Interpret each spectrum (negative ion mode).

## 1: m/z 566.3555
(73.0406, 6) C2H5N2O-,
(87.0564, 8) C3H7N2O-,
(88.0405, 35) C3H6NO2-,
(98.0248, 4) C4H4NO2-,
(115.0878, 11) C5H11N2O-,
(126.0674, 11) C5H8N3O-,
(144.0780, 5) C5H10N3O2-,
(159.0776, 5) C6H11N2O3-,
(165.1035, 8) C9H13N2O-,
(182.1299, 20) C9H16N3O-,
(183.1140, 3) C9H15N2O2-,
(200.1405, 7) C9H18N3O2-,
(228.1719, 5) C11H22N3O2-,
(239.1522, 5) C11H19N4O2-,
(299.1729, 20) C13H23N4O4-,
(310.2141, 4) C16H28N3O3-,
(313.1881, 8) C14H25N4O4-,
(382.2096, 4) C17H28N5O5-,
(566.3563, 100) C28H48N5O7- precursor
ID: C28H48N5O7-; most likely C28H49N5O7 as [M-H]-. No structure assigned. Confidence 0.97.
Ranked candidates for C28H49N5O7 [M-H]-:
  30% Isariin C, CCCCCCC1CC(=O)NCC(=O)NC(C(C)C)C(=O)NC(CC(C)C)C(=O)NC(C)C(=O)NC(C)C(=O)O1
  3% CCCCCCC(C)C1CC(=O)NCC(=O)NC(C)C(=O)NC(CC(C)C)C(=O)NC(C)C(=O)NC(C)C(=O)O1 (in silico)
  67% none of these

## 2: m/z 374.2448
(101.0609, 2) C5H9O2-,
(124.0767, 1) C7H10NO-,
(232.1092, 13) C12H14N3O2-,
(289.1794, 3) C16H23N3O2-•,
(290.1877, 5) C16H24N3O2- loss of C5H8O,
(316.1667, 3) C17H22N3O3- loss of C4H10,
(358.2136, 2) C20H28N3O3- loss of CH4,
(374.2451, 100) C21H32N3O3- precursor
ID: The ion is C21H32N3O3-. Likely class: Benzene and substituted derivatives. Confidence 0.90.

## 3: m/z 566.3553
(88.0403, 9) C3H6NO2-,
(98.0247, 2) C4H4NO2-,
(126.0672, 2) C5H8N3O-,
(144.0779, 3) C5H10N3O2-,
(159.0777, 2) C6H11N2O3-,
(165.1033, 2) C9H13N2O-,
(182.1297, 2) C9H16N3O-,
(200.1404, 2) C9H18N3O2-,
(281.1624, 3) C13H21N4O3-,
(292.2031, 4) C16H26N3O2-,
(299.1728, 10) C13H23N4O4-,
(310.2140, 3) C16H28N3O3-,
(313.1884, 4) C14H25N4O4-,
(382.2087, 2) C17H28N5O5-,
(441.3081, 3) C22H41N4O5-,
(566.3560, 100) C28H48N5O7- precursor
ID: C28H48N5O7-; most likely C28H49N5O7 as [M-H]-. No structure assigned. Likely class: Peptidomimetics. Confidence 0.98.
Ranked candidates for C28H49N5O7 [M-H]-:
  30% Isariin C, CCCCCCC1CC(=O)NCC(=O)NC(C(C)C)C(=O)NC(CC(C)C)C(=O)NC(C)C(=O)NC(C)C(=O)O1
  3% CCCCCCC(C)C1CC(=O)NCC(=O)NC(C)C(=O)NC(CC(C)C)C(=O)NC(C)C(=O)NC(C)C(=O)O1 (in silico)
  67% none of these

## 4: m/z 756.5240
(73.0405, 34) C2H5N2O-,
(96.0091, 16) C4H2NO2-,
(113.0356, 15) C4H5N2O2-,
(130.0621, 22) C4H8N3O2-,
(157.1344, 20) C8H17N2O-,
(235.1814, 37) C14H23N2O-,
(252.2082, 53) C14H26N3O-,
(270.2186, 43) C14H28N3O2-,
(309.2295, 18) C16H29N4O2-,
(384.2617, 73) C18H34N5O4-,
(414.2720, 64),
(682.4879, 80) C34H64N7O7- loss of C3H6O2,
(712.4984, 100) C35H66N7O8- loss of C2H4O
ID: The ion is C37H70N7O9-. Confidence 0.95.

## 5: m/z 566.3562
(88.0404, 8) C3H6NO2-,
(126.0673, 2) C5H8N3O-,
(144.0782, 3) C5H10N3O2-,
(159.0778, 3) C6H11N2O3-,
(165.1036, 2) C9H13N2O-,
(182.1302, 3) C9H16N3O-,
(281.1623, 3) C13H21N4O3-,
(292.2031, 3) C16H26N3O2-,
(299.1730, 11) C13H23N4O4-,
(310.2139, 3) C16H28N3O3-,
(313.1885, 5) C14H25N4O4-,
(382.2095, 3) C17H28N5O5-,
(441.3091, 3) C22H41N4O5-,
(566.3568, 100) C28H48N5O7- precursor
ID: C28H48N5O7-; most likely C28H49N5O7 as [M-H]-. No structure assigned. Likely class: Peptidomimetics. Confidence 0.98.
Ranked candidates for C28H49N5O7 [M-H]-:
  30% Isariin C, CCCCCCC1CC(=O)NCC(=O)NC(C(C)C)C(=O)NC(CC(C)C)C(=O)NC(C)C(=O)NC(C)C(=O)O1
  3% CCCCCCC(C)C1CC(=O)NCC(=O)NC(C)C(=O)NC(CC(C)C)C(=O)NC(C)C(=O)NC(C)C(=O)O1 (in silico)
  67% none of these

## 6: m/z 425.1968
(113.0247, 5) C5H5O3-,
(195.0664, 11) C10H11O4-,
(259.1340, 7) C16H19O3-,
(337.2189, 5),
(363.1964, 7) C24H27O3- loss of CH2O3,
(381.2083, 9) C24H29O4- loss of CO2,
(397.2026, 18) C24H29O5- loss of CO,
(407.1871, 10) C25H27O5- loss of H2O,
(425.1977, 100) C25H29O6- precursor
ID: C25H29O6-; most likely C25H30O6 as [M-H]-. No structure assigned. Confidence 0.98.
Ranked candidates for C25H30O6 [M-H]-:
  7% andilesin D, CC12CC34CCC5C(C)(C)OC(=O)C=CC5(C)C3CC(C)(C1=O)C41COC(=O)C1C2=O
  4% Emeridone D, CC12C=C3C(=O)OCC34C(C)(C1=O)C1OC3CC(=O)C(C)(C)C5CCC4(C2)C1(O)C35C
  3% chrodrimanin T, CC1OC(=O)c2c(O)cc3c(c2C1O)CC1C(C)(CCC2C(C)(C)C(=O)C=CC12C)O3
  86% none of these

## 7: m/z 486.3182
(58.0294, 17) C2H4NO-,
(72.0452, 27) C3H6NO-,
(74.0246, 64) C2H4NO2-,
(129.1035, 41) C6H13N2O-,
(155.0827, 12) C7H11N2O2-,
(186.1249, 57) C8H16N3O2-,
(272.1255, 12) C11H18N3O5-,
(286.1412, 16) C12H20N3O5-,
(442.2923, 100) C22H40N3O6- loss of C2H4O,
(486.3186, 98) C24H44N3O7- precursor
ID: C24H44N3O7-; most likely C24H45N3O7 as [M-H]-. No structure assigned. Likely class: Polypeptides. Confidence 0.99.
Ranked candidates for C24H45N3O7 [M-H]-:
  6% CCCCCCCCCCC(O)CC(=O)NC(C(=O)NC(C(=O)NCC(=O)O)C(C)C)C(C)O (in silico)
  5% CCCCCCCCCCC(O)CC(=O)NCC(=O)NC(C(=O)NC(C(=O)O)C(C)O)C(C)C (in silico)
  4% CCCCCCCCCCC(O)CC(=O)NC(C(=O)NC(C(=O)NCC(=O)O)C(C)O)C(C)C (in silico)
  85% none of these

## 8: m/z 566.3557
(88.0403, 8) C3H6NO2-,
(144.0782, 3) C5H10N3O2-,
(159.0776, 3) C6H11N2O3-,
(281.1625, 3) C13H21N4O3-,
(292.2030, 3) C16H26N3O2-,
(299.1728, 13) C13H23N4O4-,
(313.1884, 4) C14H25N4O4-,
(382.2098, 3) C17H28N5O5-,
(441.3082, 4) C22H41N4O5-,
(566.3564, 100) C28H48N5O7- precursor
ID: C28H48N5O7-; most likely C28H49N5O7 as [M-H]-. No structure assigned. Likely class: Peptidomimetics. Confidence 0.95.
Ranked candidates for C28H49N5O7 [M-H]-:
  30% Isariin C, CCCCCCC1CC(=O)NCC(=O)NC(C(C)C)C(=O)NC(CC(C)C)C(=O)NC(C)C(=O)NC(C)C(=O)O1
  3% CCCCCCC(C)C1CC(=O)NCC(=O)NC(C)C(=O)NC(CC(C)C)C(=O)NC(C)C(=O)NC(C)C(=O)O1 (in silico)
  67% none of these

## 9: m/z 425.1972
(195.0666, 7) C10H11O4-,
(259.1341, 4) C16H19O3-,
(363.1970, 4) C24H27O3- loss of CH2O3,
(381.2079, 5) C24H29O4- loss of CO2,
(397.2024, 11) C24H29O5- loss of CO,
(407.1871, 5) C25H27O5- loss of H2O,
(425.1976, 100) C25H29O6- precursor
ID: The ion is C25H29O6-. Confidence 1.00.

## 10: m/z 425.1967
(133.0657, 2) C9H9O-,
(151.0763, 3) C9H11O2-,
(177.0554, 2) C10H9O3-,
(195.0661, 11) C10H11O4-,
(259.1337, 3) C16H19O3-,
(337.2178, 2) C23H29O2- loss of C2O4,
(355.1914, 4) C22H27O4- loss of C3H2O2,
(363.1966, 3) C24H27O3- loss of CH2O3,
(365.1760, 2) C23H25O4- loss of C2H4O2,
(381.2077, 5) C24H29O4- loss of CO2,
(397.2019, 12) C24H29O5- loss of CO,
(407.1865, 9) C25H27O5- loss of H2O,
(425.1974, 100) C25H29O6- precursor
ID: The ion is C25H29O6-. Confidence 1.00.

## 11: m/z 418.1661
(147.0325, 3),
(148.0406, 9) C8H6NO2-,
(175.0276, 34) C9H5NO3-•,
(176.0354, 100) C9H6NO3-,
(349.0957, 37) C20H15NO5-•
ID: Ion formula probably C25H24NO5-. Confidence 0.81.

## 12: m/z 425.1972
(133.0659, 2) C9H9O-,
(151.0766, 3) C9H11O2-,
(177.0556, 2) C10H9O3-,
(195.0663, 12) C10H11O4-,
(259.1340, 4) C16H19O3-,
(319.2067, 2) C23H27O-,
(337.2177, 2) C23H29O2- loss of C2O4,
(353.2146, 2),
(355.1918, 4) C22H27O4- loss of C3H2O2,
(363.1974, 3) C24H27O3- loss of CH2O3,
(365.1754, 2) C23H25O4- loss of C2H4O2,
(381.2081, 6) C24H29O4- loss of CO2,
(397.2022, 13) C24H29O5- loss of CO,
(407.1868, 10) C25H27O5- loss of H2O,
(425.1975, 100) C25H29O6- precursor
ID: The ion is C25H29O6-. Confidence 1.00.

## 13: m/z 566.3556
(88.0404, 8) C3H6NO2-,
(98.0249, 2) C4H4NO2-,
(126.0673, 2) C5H8N3O-,
(144.0779, 3) C5H10N3O2-,
(159.0775, 2) C6H11N2O3-,
(165.1036, 3) C9H13N2O-,
(182.1299, 3) C9H16N3O-,
(200.1407, 2) C9H18N3O2-,
(228.1716, 1) C11H22N3O2-,
(239.1507, 1),
(281.1623, 3) C13H21N4O3-,
(292.2029, 3) C16H26N3O2-,
(299.1730, 11) C13H23N4O4-,
(299.2089, 1) C14H27N4O3-,
(310.2143, 2) C16H28N3O3-,
(313.1883, 4) C14H25N4O4-,
(382.2091, 2) C17H28N5O5-,
(400.2206, 1) C17H30N5O6-,
(441.3083, 3) C22H41N4O5-,
(566.3563, 100) C28H48N5O7- precursor
ID: C28H48N5O7-; most likely C28H49N5O7 as [M-H]-. No structure assigned. Likely class: Peptidomimetics. Confidence 0.98.
Ranked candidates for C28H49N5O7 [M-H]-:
  30% Isariin C, CCCCCCC1CC(=O)NCC(=O)NC(C(C)C)C(=O)NC(CC(C)C)C(=O)NC(C)C(=O)NC(C)C(=O)O1
  3% CCCCCCC(C)C1CC(=O)NCC(=O)NC(C)C(=O)NC(CC(C)C)C(=O)NC(C)C(=O)NC(C)C(=O)O1 (in silico)
  67% none of these

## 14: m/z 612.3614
(88.0404, 5) C3H6NO2-,
(281.1617, 5),
(299.1731, 8) C13H23N4O4-,
(566.3562, 100) C28H48N5O7- loss of CH2O2
ID: The ion is C29H50N5O9-. Likely class: Peptidomimetics. Confidence 0.99.

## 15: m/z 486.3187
(58.0296, 3) C2H4NO-,
(72.0454, 6) C3H6NO-,
(74.0247, 14) C2H4NO2-,
(138.0564, 2) C7H8NO2-,
(173.0934, 3) C7H13N2O3-,
(186.1249, 13) C8H16N3O2-,
(272.1259, 3) C11H18N3O5-,
(286.1415, 6) C12H20N3O5-,
(442.2927, 30) C22H40N3O6- loss of C2H4O,
(486.3190, 100) C24H44N3O7- precursor
ID: C24H44N3O7-; most likely C24H45N3O7 as [M-H]-. No structure assigned. Likely class: Polypeptides. Confidence 0.99.
Ranked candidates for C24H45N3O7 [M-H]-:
  6% CCCCCCCCCCC(O)CC(=O)NC(C(=O)NC(C(=O)NCC(=O)O)C(C)C)C(C)O (in silico)
  5% CCCCCCCCCCC(O)CC(=O)NCC(=O)NC(C(=O)NC(C(=O)O)C(C)O)C(C)C (in silico)
  4% CCCCCCCCCCC(O)CC(=O)NC(C(=O)NC(C(=O)NCC(=O)O)C(C)O)C(C)C (in silico)
  85% none of these

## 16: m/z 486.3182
(58.0295, 15) C2H4NO-,
(72.0453, 24) C3H6NO-,
(73.0406, 7) C2H5N2O-,
(74.0246, 54) C2H4NO2-,
(129.1033, 36) C6H13N2O-,
(155.0824, 9) C7H11N2O2-,
(155.1191, 8) C8H15N2O-,
(173.0931, 7) C7H13N2O3-,
(186.1247, 51) C8H16N3O2-,
(272.1254, 10) C11H18N3O5-,
(286.1407, 10) C12H20N3O5-,
(442.2922, 82) C22H40N3O6- loss of C2H4O,
(486.3185, 100) C24H44N3O7- precursor
ID: C24H44N3O7-; most likely C24H45N3O7 as [M-H]-. No structure assigned. Likely class: Polypeptides. Confidence 0.99.
Ranked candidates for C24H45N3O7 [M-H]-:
  6% CCCCCCCCCCC(O)CC(=O)NC(C(=O)NC(C(=O)NCC(=O)O)C(C)C)C(C)O (in silico)
  5% CCCCCCCCCCC(O)CC(=O)NCC(=O)NC(C(=O)NC(C(=O)O)C(C)O)C(C)C (in silico)
  4% CCCCCCCCCCC(O)CC(=O)NC(C(=O)NC(C(=O)NCC(=O)O)C(C)O)C(C)C (in silico)
  85% none of these

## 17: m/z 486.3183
(58.0295, 3) C2H4NO-,
(72.0452, 7) C3H6NO-,
(74.0246, 14) C2H4NO2-,
(186.1246, 14) C8H16N3O2-,
(272.1250, 5) C11H18N3O5-,
(286.1411, 7) C12H20N3O5-,
(442.2925, 31) C22H40N3O6- loss of C2H4O,
(486.3188, 100) C24H44N3O7- precursor
ID: C24H44N3O7-; most likely C24H45N3O7 as [M-H]-. No structure assigned. Likely class: Polypeptides. Confidence 0.99.
Ranked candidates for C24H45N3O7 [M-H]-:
  6% CCCCCCCCCCC(O)CC(=O)NC(C(=O)NC(C(=O)NCC(=O)O)C(C)C)C(C)O (in silico)
  5% CCCCCCCCCCC(O)CC(=O)NCC(=O)NC(C(=O)NC(C(=O)O)C(C)O)C(C)C (in silico)
  4% CCCCCCCCCCC(O)CC(=O)NC(C(=O)NC(C(=O)NCC(=O)O)C(C)O)C(C)C (in silico)
  85% none of these

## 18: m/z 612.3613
(88.0404, 30) C3H6NO2-,
(182.1298, 21) C9H16N3O-,
(299.1727, 21) C13H23N4O4-,
(566.3566, 100) C28H48N5O7- loss of CH2O2
ID: The ion is C29H50N5O9-. Likely class: Peptidomimetics. Confidence 0.99.
